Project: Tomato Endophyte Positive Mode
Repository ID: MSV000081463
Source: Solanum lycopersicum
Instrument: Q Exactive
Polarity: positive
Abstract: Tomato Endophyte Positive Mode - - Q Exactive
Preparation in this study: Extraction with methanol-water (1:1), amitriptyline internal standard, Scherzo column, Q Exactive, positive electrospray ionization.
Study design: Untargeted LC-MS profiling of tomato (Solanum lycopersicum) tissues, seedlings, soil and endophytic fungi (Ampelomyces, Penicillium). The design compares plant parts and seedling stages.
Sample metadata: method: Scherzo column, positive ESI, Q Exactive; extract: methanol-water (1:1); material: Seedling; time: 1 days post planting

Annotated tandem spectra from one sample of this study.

{"Id": 1, "Precursor": 439.2809, "RtS": 565, "ChargeState": "1+", "x": [130.0500,439.2787,84.0446,147.0766,358.2379,275.2004,95.0493,376.2487,310.2374,81.0701,79.0545,107.0856,93.0699,421.2680,105.0700,97.1013,95.0856,223.1331,119.0856,149.0962,163.1118,91.0542,109.1013,125.0962,147.1168,101.0710,145.1015,159.1171,133.1013,131.0856,121.1012,204.1384,257.1902,293.2102,404.2429,85.0285], "I": [999,578,540,355,241,220,207,204,174,148,135,132,121,111,103,97,97,96,94,92,83,83,80,78,78,72,70,68,66,63,63,61,57,53,53,52], "ann": ["C5H8NO3+","C23H39N2O6+ precursor","C4H6NO+","C5H11N2O3+","C22H32NO3+ (loss of CH7NO3)","C18H27O2+ (loss of C5H12N2O4)","C6H7O+","C22H34NO4+ (loss of CH5NO2)","C18H32NO3+ (loss of C5H7NO3)","C6H9+","C6H7+","C8H11+","C7H9+","C23H37N2O5+ (loss of H2O)","C8H9+","C7H13+","C7H11+","C13H19O3+","C9H11+","C10H13O+","C11H15O+","C7H7+","C8H13+","C8H13O+","C11H15+","C4H9N2O+","C11H13+","C12H15+","C10H13+","C10H11+","C9H13+","C13H18NO+","C18H25O+ (loss of C5H14N2O5)","C18H29O3+ (loss of C5H10N2O3)","C23H34NO5+ (loss of H2O + NH3)","C4H5O2+"]}
Call: Ion C23H39N2O6+, likely [M+H]+ of C23H38N2O6; structure open. (p = 0.79)

{"Id": 2, "Precursor": 348.3267, "RtS": 566, "ChargeState": "1+", "x": [348.3266,91.0543,119.0856,256.2635,330.2425,228.2325,312.2315], "I": [999,591,291,209,101,35,30], "ann": ["C23H42NO+ precursor","C7H7+","C9H11+","C16H34NO+ (loss of C7H8)","","C14H30NO+ (loss of C9H12)",""]}
Call: Ion formula C23H42NO+; adduct and structure open. Class: Benzene and substituted derivatives. (p = 0.99)

{"Id": 3, "Precursor": 385.1474, "RtS": 567, "ChargeState": "1+", "x": [385.1470,213.0735,281.0994,299.1098,195.0630,154.1228,130.1228,95.0856,81.0701,93.0701,109.1014,119.0855,127.0379,338.2683,155.1263,107.0856,91.0544,79.0544,339.2747,238.1801,112.1121,137.0961,135.1166,131.1261,145.1012,310.2733,123.1169,83.0492,81.0337,126.1278,121.1010,95.0489,105.0699,292.2264], "I": [999,275,232,207,182,119,68,52,46,33,29,29,26,24,22,21,19,18,17,17,16,16,15,14,13,13,12,12,12,11,11,11,11,11], "ann": ["C16H26NaO9+ precursor","C8H14NaO5+ (loss of C8H12O4)","C12H18NaO6+ (loss of C4H8O3)","C12H20NaO7+ (loss of C4H6O2)","C8H12NaO4+ (loss of C8H14O5)","","","C7H11+","C6H9+","C7H9+","C8H13+","C9H11+","","","","C8H11+","C7H7+","C6H7+","","","","C9H13O+","C10H15+","","C11H13+","","C9H15+","C5H7O+","C5H5O+","","C9H13+","C6H7O+","C8H9+",""]}
Call: Ion C16H26NaO9+, likely [M+Na]+ of C16H26O9; structure open. (p = 0.93).
Possible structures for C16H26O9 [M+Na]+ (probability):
  CC(O)CC(=O)OC(C)CC(=O)OC(C)CC(=O)OC(C)CC(=O)O, p=0.46
  CCC(O)C(=O)OC(CC)C(=O)OC(CC)C(=O)OC(CC)C(=O)O, p=0.04
  not listed, p=0.50

{"Id": 4, "Precursor": 461.3375, "RtS": 569, "ChargeState": "1+", "x": [461.3386,277.1909,165.0912,443.3276,177.0552,333.2541,263.1755,259.1800,264.1838,136.0998,291.2069,145.0286,95.0857,103.0391,136.0619,198.1856,319.2383,85.0286,119.0856,81.0702,305.2216,149.1080,93.0703,199.1889,281.2670,121.0650,447.3492,137.0959,107.0857,109.1015,444.2372,81.0339,127.0392,273.1965,133.0287,121.1010], "I": [999,158,87,85,80,75,72,48,38,36,34,30,29,28,27,24,24,22,21,21,19,18,18,17,17,10,9,9,9,8,8,8,8,8,8,8], "ann": ["C27H45N2O4+ precursor","C16H25N2O2+ (loss of C11H20O2)","C10H13O2+","C27H43N2O3+ (loss of H2O)","C10H9O3+","C20H33N2O2+ (loss of C7H12O2)","C15H23N2O2+ (loss of C12H22O2)","C16H23N2O+","C15H24N2O2+•","C8H12N2+•","C17H27N2O2+ (loss of C10H18O2)","C9H5O2+","C7H11+","C4H7O3+","","C12H24NO+","C19H31N2O2+ (loss of C8H14O2)","C4H5O2+","C9H11+","C6H9+","C18H29N2O2+ (loss of C9H16O2)","C9H13N2+","C7H9+","","","C8H9O+","","C9H13O+","C8H11+","C8H13+","","C5H5O+","C6H7O3+","C17H25N2O+ (loss of C10H20O3)","C8H5O2+","C9H13+"]}
Call: Best ion formula, uncertain: C27H45N2O4+. (p = 0.80)

{"Id": 5, "Precursor": 366.3008, "RtS": 573, "ChargeState": "1+", "x": [366.3007,98.0601,255.1829,99.0679,112.0757,320.2584,81.0702,95.0856,111.1045], "I": [999,457,393,158,45,27,25,19,19], "ann": ["C22H40NO3+ precursor","C5H8NO+","","","C6H10NO+","C20H34NO2+ (loss of C2H6O)","C6H9+","C7H11+",""]}
Call: Best ion formula, uncertain: C22H40NO3+. (p = 0.78)

{"Id": 6, "Precursor": 201.0523, "RtS": 573, "ChargeState": "1+", "x": [98.9843,127.0156,71.0858], "I": [999,337,46], "ann": ["H4O4P+ (loss of C5H10O2)","C2H8O4P+ (loss of C3H6O2)","C5H11+ (loss of H3O6P)"]}
Call: Ion C5H14O6P+, likely [M+H]+ of C5H13O6P; structure open. (p = 0.99).
Possible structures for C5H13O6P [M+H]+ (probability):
  2,3-dihydroxypropyl ethyl hydrogen phosphate, CCOP(=O)(O)OCC(O)CO, p=0.39
  1,3-dihydroxypropan-2-yl ethyl hydrogen phosphate, CCOP(=O)(O)OC(CO)CO, p=0.19
  not listed, p=0.42

{"Id": 7, "Precursor": 403.1578, "RtS": 575, "ChargeState": "1+", "x": [403.1581,359.1682,317.1569,130.1228,313.1256,95.0856], "I": [999,559,132,29,24,23], "ann": ["C16H28NaO10+ precursor","C15H28NaO8+ (loss of CO2)","C13H26NaO7+ (loss of C3H2O3)","","C13H22NaO7+ (loss of C3H6O3)","C7H11+"]}
Call: Ion C16H28NaO10+, likely [M+Na]+ of C16H28O10; structure open. (p = 0.96)

{"Id": 8, "Precursor": 325.2007, "RtS": 577, "ChargeState": "1+", "x": [109.0650,289.1796,325.1995,307.1901,85.0286,123.0806,121.0649,95.0856,81.0702,93.0701,95.0494,107.0857,79.0545,91.0543,131.0857,97.1013,271.1688,119.0857,135.0807,105.0699,141.0907,125.0962,81.0337,97.0284,145.1014,219.1383,121.1015,109.1014,233.1533,113.0600,97.0649,137.0962,107.0494,149.0958,127.0393,83.0856], "I": [999,750,596,511,472,439,405,384,323,289,279,249,241,234,233,220,208,206,204,195,194,184,176,167,157,153,152,150,143,142,140,133,132,130,129,123], "ann": ["C7H9O+","C18H25O3+ (loss of 2 H2O)","C18H29O5+ precursor","C18H27O4+ (loss of H2O)","C4H5O2+","C8H11O+","C8H9O+","C7H11+","C6H9+","C7H9+","C6H7O+","C8H11+","C6H7+","C7H7+","C10H11+ (loss of C8H18O5)","C7H13+","C18H23O2+ (loss of 3 H2O)","C9H11+","C9H11O+ (loss of C9H18O4)","C8H9+","C8H13O2+ (loss of C10H16O3)","C8H13O+","C5H5O+","C5H5O2+","C11H13+ (loss of C7H16O5)","C14H19O2+ (loss of C4H10O3)","C9H13+","C8H13+","C15H21O2+ (loss of C3H8O3)","C6H9O2+","C6H9O+","C9H13O+ (loss of C9H16O4)","C7H7O+","C10H13O+ (loss of C8H16O4)","C6H7O3+ (loss of C12H22O2)","C6H11+"]}
Call: Ion formula C18H29O5+; adduct and structure open. (p = 1.00)
